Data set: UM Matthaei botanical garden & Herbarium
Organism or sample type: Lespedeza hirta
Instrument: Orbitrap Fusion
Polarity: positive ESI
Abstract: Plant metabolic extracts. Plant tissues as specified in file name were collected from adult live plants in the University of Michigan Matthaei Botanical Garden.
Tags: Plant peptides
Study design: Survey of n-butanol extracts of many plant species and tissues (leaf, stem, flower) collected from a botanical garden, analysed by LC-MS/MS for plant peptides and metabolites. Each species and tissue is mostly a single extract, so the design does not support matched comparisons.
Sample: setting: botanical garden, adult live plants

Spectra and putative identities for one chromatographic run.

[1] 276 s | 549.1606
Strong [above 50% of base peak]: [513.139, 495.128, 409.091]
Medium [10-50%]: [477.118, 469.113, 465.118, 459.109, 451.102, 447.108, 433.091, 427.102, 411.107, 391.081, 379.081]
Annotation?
C26H29O13+; most likely C26H28O13 as [M+H]+. No structure assigned. Likely class: Flavonoids. (p = 0.99).
Fragment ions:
- 513.139: C26H25O11+ (2 H2O lost)
- 495.128: C26H23O10+ (3 H2O lost)
- 477.118: C26H21O9+ (H8O4 lost)
- 469.113: C24H21O10+ (C2H8O3 lost)
- 465.118: C25H21O9+ (CH8O4 lost)
- 459.109: C26H19O8+ (H10O5 lost)
- 451.102: C24H19O9+ (C2H10O4 lost)
- 447.108: C25H19O8+
- 433.091: C24H17O8+
- 427.102: C22H19O9+
- 411.107: C22H19O8+

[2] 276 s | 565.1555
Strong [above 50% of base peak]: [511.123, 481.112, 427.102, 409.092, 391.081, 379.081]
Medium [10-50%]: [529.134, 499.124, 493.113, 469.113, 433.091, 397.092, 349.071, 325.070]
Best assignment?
Level 2: Isoschaftoside | C26H28O14 | [M+H]+ | O=c1cc(-c2ccc(O)cc2)oc2c(C3OC(CO)C(O)C(O)C3O)c(O)c(C3OCC(O)C(O)C3O)c(O)c12 Ambiguous: Schaftoside (O=c1cc(-c2ccc(O)cc2)oc2c(C3OCC(O)C(O)C3O)c(O)c(C3OC(CO)C(O)C(O)C3O)c(O)c12) fits too. (Phenylpropanoids and polyketides > Flavonoids).
Fragment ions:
- 529.134: C26H25O12+ (2 H2O lost)
- 511.123: C26H23O11+ (3 H2O lost)
- 499.124: C25H23O11+ (CH6O3 lost)
- 493.113: C26H21O10+ (H8O4 lost)
- 481.112: C25H21O10+ (CH8O4 lost)
- 469.113: C24H21O10+ (C2H8O4 lost)
- 433.091: C24H17O8+
- 427.102: C22H19O9+
- 397.092: C21H17O8+
- 325.070: C18H13O6+

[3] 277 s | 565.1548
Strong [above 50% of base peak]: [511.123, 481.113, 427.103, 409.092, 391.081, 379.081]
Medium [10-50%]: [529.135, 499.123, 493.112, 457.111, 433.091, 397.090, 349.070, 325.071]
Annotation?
[M+H]+, C26H28O14, O=c1cc(-c2ccc(O)cc2)oc2c(C3OC(CO)C(O)C(O)C3O)c(O)c(C3OCC(O)C(O)C3O)c(O)c12, Isoschaftoside [level 2] Ambiguous: Schaftoside (O=c1cc(-c2ccc(O)cc2)oc2c(C3OCC(O)C(O)C3O)c(O)c(C3OC(CO)C(O)C(O)C3O)c(O)c12) fits too. (Phenylpropanoids and polyketides > Flavonoids).
Fragment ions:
- 529.135: C26H25O12+ (2 H2O lost)
- 511.123: C26H23O11+ (3 H2O lost)
- 499.123: C25H23O11+ (CH6O3 lost)
- 493.112: C26H21O10+ (H8O4 lost)
- 481.113: C25H21O10+ (CH8O4 lost)
- 433.091: C24H17O8+
- 427.103: C22H19O9+
- 325.071: C18H13O6+

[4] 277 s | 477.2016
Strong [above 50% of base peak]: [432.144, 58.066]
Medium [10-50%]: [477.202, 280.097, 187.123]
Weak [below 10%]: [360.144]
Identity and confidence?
C27H29N2O6+; most likely C27H28N2O6 as [M+H]+. No structure assigned. (p = 0.97).
Fragment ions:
- 477.202: C27H29N2O6+ precursor
- 432.144: C25H22NO6+ (C2H7N lost)
- 280.097: C17H14NO3+
- 187.123: C12H15N2+
- 58.066: C3H8N+
Ranked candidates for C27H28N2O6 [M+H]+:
- 20% Yuremamine, CN(C)CCc1c2n(c3ccccc13)C(c1cc(O)c(O)c(O)c1)C(O)C2c1ccc(O)cc1O
- 12% CN(C)CCc1c(C2c3ccc(O)cc3OC(c3cc(O)c(O)c(O)c3)C2O)[nH]c2ccccc12
- 3% CN(C)CCc1cn(-c2c(O)cc(O)c3c2OC(c2ccc(O)c(O)c2)C(O)C3)c2ccccc12 (in silico)
- 65% other

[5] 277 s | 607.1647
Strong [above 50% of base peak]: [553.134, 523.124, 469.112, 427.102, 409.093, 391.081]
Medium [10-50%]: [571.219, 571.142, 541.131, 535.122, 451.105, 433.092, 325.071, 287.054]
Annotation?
C28H31O15+; most likely C28H30O15 as [M+H]+. No structure assigned. Likely class: Flavonoids. (p = 0.97).
Fragment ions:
- 553.134: C28H25O12+ (3 H2O lost)
- 523.124: C27H23O11+ (CH8O4 lost)
- 469.112: C24H21O10+
- 427.102: C22H19O9+
- 409.093: C22H17O8+
- 325.071: C18H13O6+
- 287.054: C15H11O6+
Ranked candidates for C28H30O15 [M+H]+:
- 26% Vicenin-1 6''-O-acetate, CC(=O)OCC1OC(c2c(O)c(C3OCC(O)C(O)C3O)c(O)c3c(=O)cc(-c4ccc(O)cc4)oc23)C(O)C(O)C1O
- 74% other

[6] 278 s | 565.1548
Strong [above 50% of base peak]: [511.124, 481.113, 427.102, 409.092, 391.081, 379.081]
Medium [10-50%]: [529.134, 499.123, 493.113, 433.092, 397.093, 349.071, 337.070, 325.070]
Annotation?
[M+H]+, C26H28O14, O=c1cc(-c2ccc(O)cc2)oc2c(C3OC(CO)C(O)C(O)C3O)c(O)c(C3OCC(O)C(O)C3O)c(O)c12, Isoschaftoside [level 2]. Compound class: Phenylpropanoids and polyketides / Flavonoids.
Fragment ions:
- 529.134: C26H25O12+ (2 H2O lost)
- 511.124: C26H23O11+ (3 H2O lost)
- 499.123: C25H23O11+ (CH6O3 lost)
- 493.113: C26H21O10+ (H8O4 lost)
- 481.113: C25H21O10+ (CH8O4 lost)
- 433.092: C24H17O8+
- 427.102: C22H19O9+
- 397.093: C21H17O8+
- 337.070: C19H13O6+
- 325.070: C18H13O6+

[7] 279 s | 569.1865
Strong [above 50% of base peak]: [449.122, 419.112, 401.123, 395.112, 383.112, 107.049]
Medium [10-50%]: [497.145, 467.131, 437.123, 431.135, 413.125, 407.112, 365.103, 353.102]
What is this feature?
C26H33O14+; most likely C26H32O14 as [M+H]+. No structure assigned. (p = 0.98).
Fragment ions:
- 497.145: C26H25O10+ (H8O4 lost)
- 449.122: C25H21O8+
- 437.123: C24H21O8+
- 431.135: C22H23O9+
- 419.112: C24H19O7+
- 407.112: C23H19O7+
- 401.123: C21H21O8+
- 107.049: C7H7O+

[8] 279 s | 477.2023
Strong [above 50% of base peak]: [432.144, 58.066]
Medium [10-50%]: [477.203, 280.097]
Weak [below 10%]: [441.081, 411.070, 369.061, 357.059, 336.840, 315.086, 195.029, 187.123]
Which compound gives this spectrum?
C27H29N2O6+; most likely C27H28N2O6 as [M+H]+. No structure assigned. (p = 0.95).
Fragment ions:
- 477.203: C27H29N2O6+ precursor
- 432.144: C25H22NO6+ (C2H7N lost)
- 315.086: C17H15O6+
- 280.097: C17H14NO3+
- 187.123: C12H15N2+
- 58.066: C3H8N+
Ranked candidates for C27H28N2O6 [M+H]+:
- 20% Yuremamine, CN(C)CCc1c2n(c3ccccc13)C(c1cc(O)c(O)c(O)c1)C(O)C2c1ccc(O)cc1O
- 12% CN(C)CCc1c(C2c3ccc(O)cc3OC(c3cc(O)c(O)c(O)c3)C2O)[nH]c2ccccc12
- 3% CN(C)CCc1cn(-c2c(O)cc(O)c3c2OC(c2ccc(O)c(O)c2)C(O)C3)c2ccccc12 (in silico)
- 65% other

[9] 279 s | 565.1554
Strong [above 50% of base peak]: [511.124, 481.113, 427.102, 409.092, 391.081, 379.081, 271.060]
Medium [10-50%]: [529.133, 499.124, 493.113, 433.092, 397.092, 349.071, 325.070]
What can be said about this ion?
Isoschaftoside, C26H28O14, [M+H]+, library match (level 2). SMILES c1(C2OC(CO)C(O)C(O)C2O)c(O)c(C2OCC(O)C(O)C2O)c(O)c2c(=O)cc(-c3ccc(O)cc3)oc12 Alternative with the same formula: Schaftoside (O=c1cc(-c2ccc(O)cc2)oc2c(C3OCC(O)C(O)C3O)c(O)c(C3OC(CO)C(O)C(O)C3O)c(O)c12).
Fragment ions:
- 529.133: C26H25O12+ (2 H2O lost)
- 511.124: C26H23O11+ (3 H2O lost)
- 499.124: C25H23O11+ (CH6O3 lost)
- 493.113: C26H21O10+ (H8O4 lost)
- 481.113: C25H21O10+ (CH8O4 lost)
- 433.092: C24H17O8+
- 427.102: C22H19O9+
- 397.092: C21H17O8+
- 325.070: C18H13O6+
- 271.060: C15H11O5+

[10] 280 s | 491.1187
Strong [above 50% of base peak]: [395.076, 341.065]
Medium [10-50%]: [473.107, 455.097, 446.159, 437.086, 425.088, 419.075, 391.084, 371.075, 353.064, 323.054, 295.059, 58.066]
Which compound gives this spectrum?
C23H23O12+; most likely C23H22O12 as [M+H]+. No structure assigned. (p = 0.99).
Fragment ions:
- 473.107: C23H21O11+ (H2O lost)
- 455.097: C23H19O10+ (2 H2O lost)
- 437.086: C23H17O9+ (3 H2O lost)
- 425.088: C22H17O9+ (CH6O3 lost)
- 395.076: C21H15O8+ (C2H8O4 lost)
- 371.075: C19H15O8+
- 341.065: C18H13O7+
- 295.059: C17H11O5+

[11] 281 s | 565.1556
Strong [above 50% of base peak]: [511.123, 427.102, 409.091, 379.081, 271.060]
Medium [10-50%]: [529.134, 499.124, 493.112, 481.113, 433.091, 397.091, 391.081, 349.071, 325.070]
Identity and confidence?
C26H29O14+; most likely C26H28O14 as [M+H]+. No structure assigned. (p = 0.99).
Fragment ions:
- 529.134: C26H25O12+ (2 H2O lost)
- 511.123: C26H23O11+ (3 H2O lost)
- 499.124: C25H23O11+ (CH6O3 lost)
- 493.112: C26H21O10+ (H8O4 lost)
- 481.113: C25H21O10+ (CH8O4 lost)
- 433.091: C24H17O8+
- 427.102: C22H19O9+
- 397.091: C21H17O8+
- 325.070: C18H13O6+
- 271.060: C15H11O5+

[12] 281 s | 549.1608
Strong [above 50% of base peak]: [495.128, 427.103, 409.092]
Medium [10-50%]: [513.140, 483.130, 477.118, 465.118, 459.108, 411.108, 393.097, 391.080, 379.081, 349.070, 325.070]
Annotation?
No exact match. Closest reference: Isoschaftoside, O=c1cc(-c2ccc(O)cc2)oc2c(C3OC(CO)C(O)C(O)C3O)c(O)c(C3OCC(O)C(O)C3O)c(O)c12 ([M+H]+ 565.1552), shifted by -15.9949 (-O). 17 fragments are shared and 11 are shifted. Formula C26H28O13, [M+H]+. The scaffold is a hypothesis.
Fragment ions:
- 513.140: C26H25O11+ (2 H2O lost)
- 495.128: C26H23O10+ (3 H2O lost)
- 483.130: C25H23O10+ (CH6O3 lost)
- 477.118: C26H21O9+ (H8O4 lost)
- 465.118: C25H21O9+ (CH8O4 lost)
- 459.108: C26H19O8+ (H10O5 lost)
- 427.103: C22H19O9+
- 411.108: C22H19O8+
- 325.070: C18H13O6+

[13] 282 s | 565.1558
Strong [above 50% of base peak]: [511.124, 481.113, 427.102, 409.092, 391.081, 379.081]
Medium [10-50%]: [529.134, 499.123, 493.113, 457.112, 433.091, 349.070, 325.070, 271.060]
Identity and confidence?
[M+H]+ of Isoschaftoside (C26H28O14); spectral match. OC1C(c2c(O)c(C3OCC(O)C(O)C3O)c(O)c3c(=O)cc(-c4ccc(O)cc4)oc23)OC(CO)C(O)C1O The spectrum does not separate it from Schaftoside (O=c1cc(-c2ccc(O)cc2)oc2c(C3OCC(O)C(O)C3O)c(O)c(C3OC(CO)C(O)C(O)C3O)c(O)c12). Compound class: Phenylpropanoids and polyketides / Flavonoids.
Fragment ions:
- 529.134: C26H25O12+ (2 H2O lost)
- 511.124: C26H23O11+ (3 H2O lost)
- 499.123: C25H23O11+ (CH6O3 lost)
- 493.113: C26H21O10+ (H8O4 lost)
- 481.113: C25H21O10+ (CH8O4 lost)
- 457.112: C23H21O10+
- 433.091: C24H17O8+
- 427.102: C22H19O9+
- 325.070: C18H13O6+
- 271.060: C15H11O5+

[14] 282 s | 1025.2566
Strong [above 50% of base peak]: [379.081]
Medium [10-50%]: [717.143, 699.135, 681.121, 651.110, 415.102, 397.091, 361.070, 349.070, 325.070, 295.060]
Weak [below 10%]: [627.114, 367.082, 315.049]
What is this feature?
No annotation.

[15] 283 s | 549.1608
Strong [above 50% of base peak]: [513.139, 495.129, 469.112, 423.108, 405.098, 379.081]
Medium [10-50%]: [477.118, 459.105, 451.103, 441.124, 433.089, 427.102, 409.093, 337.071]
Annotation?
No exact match. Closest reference: Isoviolanthin, CC1OC(c2c(O)c(C3OC(CO)C(O)C(O)C3O)c3oc(-c4ccc(O)cc4)cc(=O)c3c2O)C(O)C(O)C1O ([M+H]+ 579.1708), shifted by -30.0106 (-CH2O). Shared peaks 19, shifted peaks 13. Ion C26H29O13+, neutral C26H28O13. The scaffold is a hypothesis.
Fragment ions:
- 513.139: C26H25O11+ (2 H2O lost)
- 495.129: C26H23O10+ (3 H2O lost)
- 477.118: C26H21O9+ (H8O4 lost)
- 469.112: C24H21O10+ (C2H8O3 lost)
- 451.103: C24H19O9+ (C2H10O4 lost)
- 427.102: C22H19O9+
- 423.108: C23H19O8+
- 405.098: C23H17O7+
- 337.071: C19H13O6+

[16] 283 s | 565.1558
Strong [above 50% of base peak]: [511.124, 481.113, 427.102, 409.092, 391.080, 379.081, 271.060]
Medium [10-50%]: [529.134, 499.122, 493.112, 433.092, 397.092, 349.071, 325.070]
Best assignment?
C26H29O14+; most likely C26H28O14 as [M+H]+. No structure assigned. (p = 0.99).
Fragment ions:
- 529.134: C26H25O12+ (2 H2O lost)
- 511.124: C26H23O11+ (3 H2O lost)
- 499.122: C25H23O11+ (CH6O3 lost)
- 493.112: C26H21O10+ (H8O4 lost)
- 481.113: C25H21O10+ (CH8O4 lost)
- 433.092: C24H17O8+
- 427.102: C22H19O9+
- 397.092: C21H17O8+
- 325.070: C18H13O6+
- 271.060: C15H11O5+

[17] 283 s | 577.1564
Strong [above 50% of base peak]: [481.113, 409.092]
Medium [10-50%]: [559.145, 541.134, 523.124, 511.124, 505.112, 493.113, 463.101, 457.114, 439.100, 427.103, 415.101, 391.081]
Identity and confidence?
Ion formula C27H29O14+; adduct and structure open. (p = 1.00).
Fragment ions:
- 559.145: C27H27O13+ (H2O lost)
- 541.134: C27H25O12+ (2 H2O lost)
- 523.124: C27H23O11+ (3 H2O lost)
- 511.124: C26H23O11+ (CH6O3 lost)
- 505.112: C27H21O10+ (H8O4 lost)
- 493.113: C26H21O10+ (CH8O4 lost)
- 481.113: C25H21O10+ (C2H8O4 lost)
- 463.101: C25H19O9+
- 457.114: C23H21O10+
- 427.103: C22H19O9+
- 409.092: C22H17O8+
Ranked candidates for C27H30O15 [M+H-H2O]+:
- 20% Vicenin 2, O=c1cc(-c2ccc(O)cc2)oc2c(C3OC(CO)C(O)C(O)C3O)c(O)c(C3OC(CO)C(O)C(O)C3O)c(O)c12
- 6% O=c1c(-c2ccc(O)cc2)coc2c(C3OC(CO)C(O)C(O)C3O)c(O)c(C3OC(CO)C(O)C(O)C3O)c(O)c12
- 74% other

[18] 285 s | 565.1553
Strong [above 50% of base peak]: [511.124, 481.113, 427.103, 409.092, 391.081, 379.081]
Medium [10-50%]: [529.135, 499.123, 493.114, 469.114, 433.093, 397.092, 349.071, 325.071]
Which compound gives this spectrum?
[M+H]+ of Isoschaftoside (C26H28O14); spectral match. c1(-c2cc(=O)c3c(O)c(C4OCC(O)C(O)C4O)c(O)c(C4OC(CO)C(O)C(O)C4O)c3o2)ccc(O)cc1 The spectrum does not separate it from Schaftoside (O=c1cc(-c2ccc(O)cc2)oc2c(C3OCC(O)C(O)C3O)c(O)c(C3OC(CO)C(O)C(O)C3O)c(O)c12).
Fragment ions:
- 529.135: C26H25O12+ (2 H2O lost)
- 511.124: C26H23O11+ (3 H2O lost)
- 499.123: C25H23O11+ (CH6O3 lost)
- 493.114: C26H21O10+ (H8O4 lost)
- 481.113: C25H21O10+ (CH8O4 lost)
- 469.114: C24H21O10+ (C2H8O4 lost)
- 433.093: C24H17O8+
- 427.103: C22H19O9+
- 397.092: C21H17O8+
- 325.071: C18H13O6+

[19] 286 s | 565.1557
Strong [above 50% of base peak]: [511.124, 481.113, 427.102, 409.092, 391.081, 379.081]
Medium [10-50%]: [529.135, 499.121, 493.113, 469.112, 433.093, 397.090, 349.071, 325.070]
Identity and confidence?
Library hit: Isoschaftoside; C26H28O14; [M+H]+; O=c1cc(-c2ccc(O)cc2)oc2c(C3OC(CO)C(O)C(O)C3O)c(O)c(C3OCC(O)C(O)C3O)c(O)c12.
Fragment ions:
- 529.135: C26H25O12+ (2 H2O lost)
- 511.124: C26H23O11+ (3 H2O lost)
- 493.113: C26H21O10+ (H8O4 lost)
- 481.113: C25H21O10+ (CH8O4 lost)
- 469.112: C24H21O10+ (C2H8O4 lost)
- 433.093: C24H17O8+
- 427.102: C22H19O9+
- 325.070: C18H13O6+

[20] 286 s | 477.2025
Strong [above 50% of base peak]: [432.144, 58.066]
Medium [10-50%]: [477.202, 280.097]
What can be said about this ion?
C27H29N2O6+; most likely C27H28N2O6 as [M+H]+. No structure assigned. (p = 0.98).
Fragment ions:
- 477.202: C27H29N2O6+ precursor
- 432.144: C25H22NO6+ (C2H7N lost)
- 280.097: C17H14NO3+
- 58.066: C3H8N+
Ranked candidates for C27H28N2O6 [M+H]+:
- 20% Yuremamine, CN(C)CCc1c2n(c3ccccc13)C(c1cc(O)c(O)c(O)c1)C(O)C2c1ccc(O)cc1O
- 12% CN(C)CCc1c(C2c3ccc(O)cc3OC(c3cc(O)c(O)c(O)c3)C2O)[nH]c2ccccc12
- 3% CN(C)CCc1cn(-c2c(O)cc(O)c3c2OC(c2ccc(O)c(O)c2)C(O)C3)c2ccccc12 (in silico)
- 65% other

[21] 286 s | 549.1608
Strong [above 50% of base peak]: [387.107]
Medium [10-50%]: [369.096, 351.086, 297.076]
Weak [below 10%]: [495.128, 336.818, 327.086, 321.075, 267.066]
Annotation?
C26H29O13+; most likely C26H28O13 as [M+H]+. No structure assigned. Likely class: Flavonoids. (p = 0.96).
Fragment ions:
- 387.107: C20H19O8+
- 369.096: C20H17O7+
- 351.086: C20H15O6+
- 297.076: C17H13O5+
- 267.066: C16H11O4+

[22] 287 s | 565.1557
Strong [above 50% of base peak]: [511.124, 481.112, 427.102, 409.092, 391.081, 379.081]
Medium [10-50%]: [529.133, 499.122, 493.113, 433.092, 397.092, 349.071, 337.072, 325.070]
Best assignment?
Level 2: Isoschaftoside | C26H28O14 | [M+H]+ | O=c1cc(-c2ccc(O)cc2)oc2c(C3OC(CO)C(O)C(O)C3O)c(O)c(C3OCC(O)C(O)C3O)c(O)c12.
Fragment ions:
- 529.133: C26H25O12+ (2 H2O lost)
- 511.124: C26H23O11+ (3 H2O lost)
- 499.122: C25H23O11+ (CH6O3 lost)
- 493.113: C26H21O10+ (H8O4 lost)
- 481.112: C25H21O10+ (CH8O4 lost)
- 433.092: C24H17O8+
- 427.102: C22H19O9+
- 397.092: C21H17O8+
- 337.072: C19H13O6+
- 325.070: C18H13O6+

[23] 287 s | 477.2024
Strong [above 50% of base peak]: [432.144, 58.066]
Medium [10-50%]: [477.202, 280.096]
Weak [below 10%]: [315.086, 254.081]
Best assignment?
C27H29N2O6+; most likely C27H28N2O6 as [M+H]+. No structure assigned. (p = 0.98).
Fragment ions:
- 477.202: C27H29N2O6+ precursor
- 432.144: C25H22NO6+ (C2H7N lost)
- 315.086: C17H15O6+
- 280.096: C17H14NO3+
- 58.066: C3H8N+
Ranked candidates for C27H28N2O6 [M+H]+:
- 20% Yuremamine, CN(C)CCc1c2n(c3ccccc13)C(c1cc(O)c(O)c(O)c1)C(O)C2c1ccc(O)cc1O
- 12% CN(C)CCc1c(C2c3ccc(O)cc3OC(c3cc(O)c(O)c(O)c3)C2O)[nH]c2ccccc12
- 3% CN(C)CCc1cn(-c2c(O)cc(O)c3c2OC(c2ccc(O)c(O)c2)C(O)C3)c2ccccc12 (in silico)
- 65% other

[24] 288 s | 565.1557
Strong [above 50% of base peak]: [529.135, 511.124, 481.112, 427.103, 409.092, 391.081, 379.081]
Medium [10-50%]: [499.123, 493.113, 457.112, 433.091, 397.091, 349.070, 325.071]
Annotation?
Neutral formula C26H28O14 ([M+H]+); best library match Isoschaftoside, SMILES O=c1cc(-c2ccc(O)cc2)oc2c(C3OC(CO)C(O)C(O)C3O)c(O)c(C3OCC(O)C(O)C3O)c(O)c12. Could also be Schaftoside (O=c1cc(-c2ccc(O)cc2)oc2c(C3OCC(O)C(O)C3O)c(O)c(C3OC(CO)C(O)C(O)C3O)c(O)c12).
Fragment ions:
- 529.135: C26H25O12+ (2 H2O lost)
- 511.124: C26H23O11+ (3 H2O lost)
- 499.123: C25H23O11+ (CH6O3 lost)
- 493.113: C26H21O10+ (H8O4 lost)
- 481.112: C25H21O10+ (CH8O4 lost)
- 457.112: C23H21O10+
- 433.091: C24H17O8+
- 427.103: C22H19O9+
- 397.091: C21H17O8+
- 325.071: C18H13O6+

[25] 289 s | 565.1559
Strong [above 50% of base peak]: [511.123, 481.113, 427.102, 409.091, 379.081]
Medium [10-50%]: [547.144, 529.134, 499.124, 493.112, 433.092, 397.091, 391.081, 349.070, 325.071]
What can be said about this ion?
C26H28O14, seen as [M+H]+. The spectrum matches Isoschaftoside, O=c1cc(-c2ccc(O)cc2)oc2c(C3OC(CO)C(O)C(O)C3O)c(O)c(C3OCC(O)C(O)C3O)c(O)c12 (MSI level 2). The isomer Schaftoside (O=c1cc(-c2ccc(O)cc2)oc2c(C3OCC(O)C(O)C3O)c(O)c(C3OC(CO)C(O)C(O)C3O)c(O)c12) fits about as well. Class: Phenylpropanoids and polyketides / Flavonoids.
Fragment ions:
- 529.134: C26H25O12+ (2 H2O lost)
- 511.123: C26H23O11+ (3 H2O lost)
- 499.124: C25H23O11+ (CH6O3 lost)
- 493.112: C26H21O10+ (H8O4 lost)
- 481.113: C25H21O10+ (CH8O4 lost)
- 433.092: C24H17O8+
- 427.102: C22H19O9+
- 397.091: C21H17O8+
- 325.071: C18H13O6+

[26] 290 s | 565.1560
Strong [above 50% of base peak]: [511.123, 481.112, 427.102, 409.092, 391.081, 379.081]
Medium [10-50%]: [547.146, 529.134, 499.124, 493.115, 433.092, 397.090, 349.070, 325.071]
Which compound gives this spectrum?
C26H28O14, seen as [M+H]+. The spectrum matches Isoschaftoside, O=c1cc(-c2ccc(O)cc2)oc2c(C3OC(CO)C(O)C(O)C3O)c(O)c(C3OCC(O)C(O)C3O)c(O)c12 (MSI level 2). Could also be Schaftoside (O=c1cc(-c2ccc(O)cc2)oc2c(C3OCC(O)C(O)C3O)c(O)c(C3OC(CO)C(O)C(O)C3O)c(O)c12).
Fragment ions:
- 529.134: C26H25O12+ (2 H2O lost)
- 511.123: C26H23O11+ (3 H2O lost)
- 499.124: C25H23O11+ (CH6O3 lost)
- 493.115: C26H21O10+ (H8O4 lost)
- 481.112: C25H21O10+ (CH8O4 lost)
- 433.092: C24H17O8+
- 427.102: C22H19O9+
- 325.071: C18H13O6+

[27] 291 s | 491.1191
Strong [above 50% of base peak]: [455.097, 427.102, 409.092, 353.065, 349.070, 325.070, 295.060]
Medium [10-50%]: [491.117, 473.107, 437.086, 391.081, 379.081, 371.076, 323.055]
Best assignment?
Ion formula C23H23O12+; adduct and structure open. (p = 0.98).
Fragment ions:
- 491.117: C23H23O12+ precursor
- 473.107: C23H21O11+ (H2O lost)
- 455.097: C23H19O10+ (2 H2O lost)
- 437.086: C23H17O9+ (3 H2O lost)
- 427.102: C22H19O9+ (CH2O2 + H2O lost)
- 409.092: C22H17O8+ (CH6O4 lost)
- 391.081: C22H15O7+
- 379.081: C21H15O7+
- 371.076: C19H15O8+
- 353.065: C19H13O7+
- 349.070: C20H13O6+
- 325.070: C18H13O6+
- 323.055: C18H11O6+
- 295.060: C17H11O5+

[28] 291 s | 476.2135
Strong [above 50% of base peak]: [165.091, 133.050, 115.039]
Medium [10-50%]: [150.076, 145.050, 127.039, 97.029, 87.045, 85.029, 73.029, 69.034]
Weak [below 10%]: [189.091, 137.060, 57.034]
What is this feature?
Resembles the [M+NH4]+ spectrum of a known compound (CC(C)=CCc1cc(OC2OC(COC3OCC(O)(CO)C3O)C(O)C(O)C2O)ccc1O, m/z 490.2283); the precursor differs by -CH2. 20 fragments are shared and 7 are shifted. Likely C21H30O11, observed as [M+NH4]+. Likely change: one CH2 fewer (demethylated form or lower homolog). The formula is firmer than the structure.
Fragment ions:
- 189.091: C12H13O2+
- 165.091: C10H13O2+
- 150.076: C5H12NO4+
- 145.050: C6H9O4+
- 133.050: C5H9O4+
- 127.039: C6H7O3+
- 115.039: C5H7O3+
- 97.029: C5H5O2+
- 87.045: C4H7O2+
- 85.029: C4H5O2+
- 73.029: C3H5O2+
- 69.034: C4H5O+
- 57.034: C3H5O+

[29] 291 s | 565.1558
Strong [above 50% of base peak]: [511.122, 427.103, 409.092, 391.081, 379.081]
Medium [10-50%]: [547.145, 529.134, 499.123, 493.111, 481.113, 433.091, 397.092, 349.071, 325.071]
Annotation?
C26H28O14, seen as [M+H]+. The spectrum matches Isoschaftoside, O=c1cc(-c2ccc(O)cc2)oc2c(C3OC(CO)C(O)C(O)C3O)c(O)c(C3OCC(O)C(O)C3O)c(O)c12 (MSI level 2). The spectrum does not separate it from Schaftoside (O=c1cc(-c2ccc(O)cc2)oc2c(C3OCC(O)C(O)C3O)c(O)c(C3OC(CO)C(O)C(O)C3O)c(O)c12).
Fragment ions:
- 529.134: C26H25O12+ (2 H2O lost)
- 511.122: C26H23O11+ (3 H2O lost)
- 499.123: C25H23O11+ (CH6O3 lost)
- 481.113: C25H21O10+ (CH8O4 lost)
- 433.091: C24H17O8+
- 427.103: C22H19O9+
- 397.092: C21H17O8+
- 325.071: C18H13O6+

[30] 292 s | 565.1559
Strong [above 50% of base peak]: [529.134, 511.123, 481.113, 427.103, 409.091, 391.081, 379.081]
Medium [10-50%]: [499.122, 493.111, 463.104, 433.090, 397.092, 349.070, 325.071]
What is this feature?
Level 2: Isoschaftoside | C26H28O14 | [M+H]+ | O=c1cc(-c2ccc(O)cc2)oc2c(C3OC(CO)C(O)C(O)C3O)c(O)c(C3OCC(O)C(O)C3O)c(O)c12 Alternative with the same formula: Schaftoside (O=c1cc(-c2ccc(O)cc2)oc2c(C3OCC(O)C(O)C3O)c(O)c(C3OC(CO)C(O)C(O)C3O)c(O)c12).
Fragment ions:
- 529.134: C26H25O12+ (2 H2O lost)
- 511.123: C26H23O11+ (3 H2O lost)
- 493.111: C26H21O10+ (H8O4 lost)
- 481.113: C25H21O10+ (CH8O4 lost)
- 463.104: C25H19O9+
- 427.103: C22H19O9+
- 397.092: C21H17O8+
- 325.071: C18H13O6+

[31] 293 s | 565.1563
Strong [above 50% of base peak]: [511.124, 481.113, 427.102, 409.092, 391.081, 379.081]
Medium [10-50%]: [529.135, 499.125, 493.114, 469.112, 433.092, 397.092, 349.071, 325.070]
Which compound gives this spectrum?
Level 2: Isoschaftoside | C26H28O14 | [M+H]+ | Oc1c(C2OCC(O)C(O)C2O)c(O)c(C2OC(CO)C(O)C(O)C2O)c2oc(-c3ccc(O)cc3)cc(=O)c12 Ambiguous: Schaftoside (O=c1cc(-c2ccc(O)cc2)oc2c(C3OCC(O)C(O)C3O)c(O)c(C3OC(CO)C(O)C(O)C3O)c(O)c12) fits too.
Fragment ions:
- 529.135: C26H25O12+ (2 H2O lost)
- 511.124: C26H23O11+ (3 H2O lost)
- 499.125: C25H23O11+ (CH6O3 lost)
- 493.114: C26H21O10+ (H8O4 lost)
- 481.113: C25H21O10+ (CH8O4 lost)
- 433.092: C24H17O8+
- 427.102: C22H19O9+
- 397.092: C21H17O8+
- 325.070: C18H13O6+

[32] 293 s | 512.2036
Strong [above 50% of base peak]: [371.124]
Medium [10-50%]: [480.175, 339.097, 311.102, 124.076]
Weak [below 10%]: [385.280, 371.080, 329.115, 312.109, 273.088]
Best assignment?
Unknown.

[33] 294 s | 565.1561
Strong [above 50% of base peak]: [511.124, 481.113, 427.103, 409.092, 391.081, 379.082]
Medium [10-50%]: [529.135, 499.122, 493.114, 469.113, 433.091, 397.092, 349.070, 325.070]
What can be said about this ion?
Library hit: Isoschaftoside; C26H28O14; [M+H]+; O=c1cc(-c2ccc(O)cc2)oc2c(C3OC(CO)C(O)C(O)C3O)c(O)c(C3OCC(O)C(O)C3O)c(O)c12. The spectrum does not separate it from Schaftoside (O=c1cc(-c2ccc(O)cc2)oc2c(C3OCC(O)C(O)C3O)c(O)c(C3OC(CO)C(O)C(O)C3O)c(O)c12). Compound class: Phenylpropanoids and polyketides / Flavonoids.
Fragment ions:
- 529.135: C26H25O12+ (2 H2O lost)
- 511.124: C26H23O11+ (3 H2O lost)
- 499.122: C25H23O11+ (CH6O3 lost)
- 493.114: C26H21O10+ (H8O4 lost)
- 481.113: C25H21O10+ (CH8O4 lost)
- 469.113: C24H21O10+ (C2H8O4 lost)
- 433.091: C24H17O8+
- 427.103: C22H19O9+
- 397.092: C21H17O8+
- 325.070: C18H13O6+
